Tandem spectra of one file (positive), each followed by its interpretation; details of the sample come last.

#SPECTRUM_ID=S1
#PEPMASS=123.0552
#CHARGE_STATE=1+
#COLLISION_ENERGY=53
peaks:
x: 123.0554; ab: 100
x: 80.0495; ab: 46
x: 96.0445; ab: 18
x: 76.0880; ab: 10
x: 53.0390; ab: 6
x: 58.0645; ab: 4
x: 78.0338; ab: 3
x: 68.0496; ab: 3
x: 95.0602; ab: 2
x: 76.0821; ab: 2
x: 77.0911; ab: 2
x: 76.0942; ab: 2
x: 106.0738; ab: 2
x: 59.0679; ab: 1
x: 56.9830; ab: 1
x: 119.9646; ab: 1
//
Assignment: Level 3: C6H6N2O | [M+H]+ | Nicotinamide or isomer | NC(=O)c1cccnc1. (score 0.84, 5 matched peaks). Observed at 620 s.
Peak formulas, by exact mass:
m/z 53.0390 C4H5+ (C2H2N2O lost)
m/z 68.0496 C4H6N+ (C2HNO lost)
m/z 78.0338 C5H4N+ (CH3NO lost)
m/z 80.0495 C5H6N+ (HNCO lost)
m/z 96.0445 C5H6NO+ (HCN lost)
m/z 123.0554 C6H7N2O+ (precursor)

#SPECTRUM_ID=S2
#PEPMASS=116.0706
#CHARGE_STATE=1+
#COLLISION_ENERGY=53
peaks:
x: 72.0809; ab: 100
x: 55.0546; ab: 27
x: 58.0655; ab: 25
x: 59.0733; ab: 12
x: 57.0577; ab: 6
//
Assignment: Composition C5H10NO2+; not identified further. (p = 1.00). Observed at 619 s.
Peak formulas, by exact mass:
m/z 55.0546 C4H7+ (CH3NO2 lost)
m/z 58.0655 C3H8N+ (C2H2O2 lost)
m/z 72.0809 C4H10N+ (CO2 lost)

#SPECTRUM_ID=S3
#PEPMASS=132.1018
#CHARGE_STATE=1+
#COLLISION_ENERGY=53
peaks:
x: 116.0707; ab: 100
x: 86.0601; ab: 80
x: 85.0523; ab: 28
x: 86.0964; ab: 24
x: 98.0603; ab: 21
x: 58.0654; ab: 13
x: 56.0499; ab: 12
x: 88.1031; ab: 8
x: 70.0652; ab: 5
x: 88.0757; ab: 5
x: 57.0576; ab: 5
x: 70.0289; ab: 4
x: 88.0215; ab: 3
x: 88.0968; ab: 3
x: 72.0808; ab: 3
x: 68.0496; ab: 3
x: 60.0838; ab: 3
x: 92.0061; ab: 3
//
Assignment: Ion C6H14NO2+, likely [M+H]+ of C6H13NO2; structure open. (p = 0.75). Observed at 617 s.
Peak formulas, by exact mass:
m/z 56.0499 C3H6N+ (C3H8O2 lost)
m/z 58.0654 C3H8N+ (C3H6O2 lost)
m/z 70.0289 C3H4NO+ (C3H10O lost)
m/z 70.0652 C4H8N+ (C2H6O2 lost)
m/z 86.0601 C4H8NO+ (C2H6O lost)
m/z 86.0964 C5H12N+ (CH2O2 lost)
m/z 88.0757 C4H10NO+ (C2H4O lost)
m/z 98.0603 C5H8NO+ (CH6O lost)
m/z 116.0707 C5H10NO2+ (CH4 lost)

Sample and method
Species: Mus musculus
Mass spectrometer: Thermo Q Exactive Orbitrap
This injection: material: duodenum intestinal content; dose: 3 µg per mouse; treatment: intracerebroventricular leptin; time: 4 h after injection; sample source: Intestinal content; chromatography: HILIC; Merck SeQuant ZIC-HILIC (150 x 2.1 mm, 5 µm)
Title: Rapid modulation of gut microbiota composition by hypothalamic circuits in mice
